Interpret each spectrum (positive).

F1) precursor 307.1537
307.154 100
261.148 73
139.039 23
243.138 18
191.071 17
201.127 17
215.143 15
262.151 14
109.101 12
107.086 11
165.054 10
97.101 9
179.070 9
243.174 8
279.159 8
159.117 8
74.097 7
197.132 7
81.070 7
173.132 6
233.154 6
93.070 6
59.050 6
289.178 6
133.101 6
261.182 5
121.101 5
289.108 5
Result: C17H23O5+; most likely C17H22O5 as [M+H]+. No structure assigned. It comes off at 338 s.
Peak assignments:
307.154 C17H23O5+ precursor
279.159 C16H23O4+ (CO lost)
261.148 C16H21O3+ (CH2O2 lost)
243.138 C16H19O2+ (CH2O2 + H2O lost)
233.154 C15H21O2+ (C2H2O3 lost)
215.143 C15H19O+ (C2H4O4 lost)
201.127 C14H17O+
197.132 C15H17+
191.071 C11H11O3+
179.070 C10H11O3+
165.054 C9H9O3+
139.039 C7H7O3+
109.101 C8H13+
107.086 C8H11+
97.101 C7H13+
93.070 C7H9+
81.070 C6H9+
59.050 C3H7O+

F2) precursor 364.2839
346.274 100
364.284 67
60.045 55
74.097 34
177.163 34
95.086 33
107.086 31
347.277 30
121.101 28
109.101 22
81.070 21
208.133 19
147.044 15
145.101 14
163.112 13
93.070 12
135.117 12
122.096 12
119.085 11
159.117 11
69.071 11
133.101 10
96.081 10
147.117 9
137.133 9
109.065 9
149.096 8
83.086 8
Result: Ion formula C22H38NO3+; adduct and structure open. It comes off at 343 s.
Peak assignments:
364.284 C22H38NO3+ precursor
346.274 C22H36NO2+ (H2O lost)
208.133 C12H18NO2+
177.163 C13H21+
163.112 C11H15O+
149.096 C10H13O+
147.044 C9H7O2+
137.133 C10H17+
122.096 C8H12N+
119.085 C9H11+
109.101 C8H13+
109.065 C7H9O+
107.086 C8H11+
96.081 C6H10N+
95.086 C7H11+
93.070 C7H9+
83.086 C6H11+
81.070 C6H9+
74.097 C4H12N+
69.071 C5H9+
60.045 C2H6NO+

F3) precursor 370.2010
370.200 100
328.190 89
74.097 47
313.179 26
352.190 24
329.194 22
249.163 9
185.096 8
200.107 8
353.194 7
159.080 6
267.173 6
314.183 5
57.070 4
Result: Ion formula C22H28NO4+; adduct and structure open. It comes off at 345 s.
Peak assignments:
370.200 C22H28NO4+ precursor
328.190 C20H26NO3+ (C2H2O lost)
313.179 C20H25O3+ (C2H3NO lost)
249.163 C19H21+
200.107 C13H14NO+
185.096 C13H13O+
159.080 C11H11O+
74.097 C4H12N+
57.070 C4H9+

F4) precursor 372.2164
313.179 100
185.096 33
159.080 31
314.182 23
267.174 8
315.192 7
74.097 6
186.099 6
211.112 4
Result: Ion formula C22H30NO4+; adduct and structure open. It comes off at 342 s.
Peak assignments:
313.179 C20H25O3+ (C2H5NO lost)
267.174 C19H23O+
211.112 C15H15O+
185.096 C13H13O+
159.080 C11H11O+

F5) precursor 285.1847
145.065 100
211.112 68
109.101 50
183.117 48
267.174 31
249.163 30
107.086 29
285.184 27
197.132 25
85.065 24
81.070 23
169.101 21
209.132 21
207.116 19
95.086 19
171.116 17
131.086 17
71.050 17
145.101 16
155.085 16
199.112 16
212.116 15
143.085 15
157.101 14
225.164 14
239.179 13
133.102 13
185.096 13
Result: Ion formula C19H25O2+; adduct and structure open. It comes off at 341 s.
Peak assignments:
285.184 C19H25O2+ precursor
267.174 C19H23O+ (H2O lost)
249.163 C19H21+ (2 H2O lost)
239.179 C18H23+ (CH2O2 lost)
225.164 C17H21+ (C2H4O2 lost)
211.112 C15H15O+ (C4H10O lost)
209.132 C16H17+ (C3H8O2 lost)
207.116 C16H15+ (C3H10O2 lost)
199.112 C14H15O+ (C5H10O lost)
197.132 C15H17+ (C4H8O2 lost)
185.096 C13H13O+
183.117 C14H15+
169.101 C13H13+
157.101 C12H13+
155.085 C12H11+
145.065 C10H9O+
143.085 C11H11+
109.101 C8H13+
107.086 C8H11+
95.086 C7H11+
85.065 C5H9O+
81.070 C6H9+
71.050 C4H7O+

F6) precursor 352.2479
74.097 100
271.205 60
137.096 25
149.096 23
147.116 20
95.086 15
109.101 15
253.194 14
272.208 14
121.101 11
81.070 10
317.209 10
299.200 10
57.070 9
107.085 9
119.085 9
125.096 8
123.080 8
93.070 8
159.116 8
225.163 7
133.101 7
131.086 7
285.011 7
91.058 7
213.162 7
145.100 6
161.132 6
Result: Ion formula C20H34NO4+; adduct and structure open. It comes off at 345 s.
Peak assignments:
299.200 C20H27O2+ (2 H2O + NH3 lost)
271.205 C19H27O+ (CH7NO3 lost)
253.194 C19H25+ (CH9NO4 lost)
225.163 C17H21+
161.132 C12H17+
149.096 C10H13O+
137.096 C9H13O+
125.096 C8H13O+
123.080 C8H11O+
119.085 C9H11+
109.101 C8H13+
107.085 C8H11+
95.086 C7H11+
93.070 C7H9+
81.070 C6H9+
57.070 C4H9+

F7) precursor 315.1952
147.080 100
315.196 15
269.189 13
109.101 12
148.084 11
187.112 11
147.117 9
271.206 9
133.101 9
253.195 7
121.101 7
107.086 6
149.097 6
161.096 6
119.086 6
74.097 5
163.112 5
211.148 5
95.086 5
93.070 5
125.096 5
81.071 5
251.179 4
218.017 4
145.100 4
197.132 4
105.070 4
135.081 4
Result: Ion formula C20H27O3+; adduct and structure open. It comes off at 340 s.
Peak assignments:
315.196 C20H27O3+ precursor
271.206 C19H27O+ (CO2 lost)
269.189 C19H25O+ (CH2O2 lost)
253.195 C19H25+ (CH2O3 lost)
251.179 C19H23+ (CH2O2 + H2O lost)
211.148 C16H19+
197.132 C15H17+
187.112 C13H15O+
163.112 C11H15O+
161.096 C11H13O+
149.097 C10H13O+
147.080 C10H11O+
135.081 C9H11O+
125.096 C8H13O+
119.086 C9H11+
109.101 C8H13+
107.086 C8H11+
105.070 C8H9+
95.086 C7H11+
93.070 C7H9+
81.071 C6H9+

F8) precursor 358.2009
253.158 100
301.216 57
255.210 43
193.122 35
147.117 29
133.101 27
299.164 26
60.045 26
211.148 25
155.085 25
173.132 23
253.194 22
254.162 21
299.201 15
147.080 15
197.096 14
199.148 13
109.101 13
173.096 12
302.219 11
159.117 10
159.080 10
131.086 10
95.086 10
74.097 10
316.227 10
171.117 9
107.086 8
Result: Ion formula C21H28NO4+; adduct and structure open. It comes off at 340 s.
Peak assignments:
299.201 C20H27O2+ (CHNO2 lost)
299.164 C19H23O3+ (C2H5NO lost)
255.210 C19H27+
253.158 C18H21O+
211.148 C16H19+
199.148 C15H19+
197.096 C14H13O+
193.122 C12H17O2+
173.096 C12H13O+
159.080 C11H11O+
155.085 C12H11+
147.080 C10H11O+
109.101 C8H13+
107.086 C8H11+
95.086 C7H11+
74.097 C4H12N+
60.045 C2H6NO+

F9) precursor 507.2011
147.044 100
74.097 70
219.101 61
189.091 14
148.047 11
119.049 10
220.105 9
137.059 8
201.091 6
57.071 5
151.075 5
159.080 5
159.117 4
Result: C29H31O8+; most likely C29H30O8 as [M+H]+. No structure assigned. It comes off at 345 s.
Peak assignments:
219.101 C13H15O3+
201.091 C13H13O2+
189.091 C12H13O2+
159.080 C11H11O+
151.075 C9H11O2+
147.044 C9H7O2+
137.059 C8H9O2+
119.049 C8H7O+
57.071 C4H9+

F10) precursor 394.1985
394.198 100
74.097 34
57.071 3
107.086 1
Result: Ion formula C22H29NNaO4+; adduct and structure open. This ion alone may not settle the call. It comes off at 343 s.
Peak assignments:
394.198 C22H29NNaO4+ precursor
107.086 C8H11+
74.097 C4H12N+
57.071 C4H9+

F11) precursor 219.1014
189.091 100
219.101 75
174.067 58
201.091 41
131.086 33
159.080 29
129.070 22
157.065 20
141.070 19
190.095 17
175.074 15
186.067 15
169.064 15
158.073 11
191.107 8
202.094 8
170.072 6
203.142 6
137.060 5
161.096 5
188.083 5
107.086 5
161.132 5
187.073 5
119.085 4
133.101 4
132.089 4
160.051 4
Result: Ion formula C13H15O3+; adduct and structure open. Co-elutes with F9, which gives this ion as a fragment: possibly formed in the source. It comes off at 345 s.
Peak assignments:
219.101 C13H15O3+ precursor
201.091 C13H13O2+ (H2O lost)
191.107 C12H15O2+ (CO lost)
189.091 C12H13O2+ (CH2O lost)
186.067 C12H10O2+•
174.067 C11H10O2+•
169.064 C12H9O+ (CH6O2 lost)
161.096 C11H13O+ (C2H2O2 lost)
159.080 C11H11O+ (C2H4O2 lost)
158.073 C11H10O+•
157.065 C11H9O+ (C2H6O2 lost)
141.070 C11H9+ (C2H6O3 lost)
137.060 C8H9O2+ (C5H6O lost)
129.070 C10H9+ (C3H6O3 lost)
119.085 C9H11+
107.086 C8H11+

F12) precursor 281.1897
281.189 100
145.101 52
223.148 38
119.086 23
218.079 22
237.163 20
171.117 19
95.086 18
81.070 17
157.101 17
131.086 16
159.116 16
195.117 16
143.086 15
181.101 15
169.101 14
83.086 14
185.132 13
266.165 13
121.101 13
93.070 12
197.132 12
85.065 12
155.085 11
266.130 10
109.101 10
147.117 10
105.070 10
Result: Ion formula C20H25O+; adduct and structure open. It comes off at 341 s.
Peak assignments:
281.189 C20H25O+ precursor
237.163 C18H21+ (C2H4O lost)
223.148 C17H19+ (C3H6O lost)
197.132 C15H17+ (C5H8O lost)
195.117 C15H15+ (C5H10O lost)
185.132 C14H17+ (C6H8O lost)
181.101 C14H13+
169.101 C13H13+
157.101 C12H13+
155.085 C12H11+
143.086 C11H11+
119.086 C9H11+
109.101 C8H13+
105.070 C8H9+
95.086 C7H11+
93.070 C7H9+
85.065 C5H9O+
83.086 C6H11+
81.070 C6H9+

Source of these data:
Source given for the study: environmental samples
Instrument: Q Exactive HF
Preparation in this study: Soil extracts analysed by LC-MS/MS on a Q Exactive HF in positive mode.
Method: positive mode LC-MS/MS, Q Exactive HF
Setting: forest
Material: forest soil
Dataset: Tuebingen Forest Soil Meta-Metabolome
Accession: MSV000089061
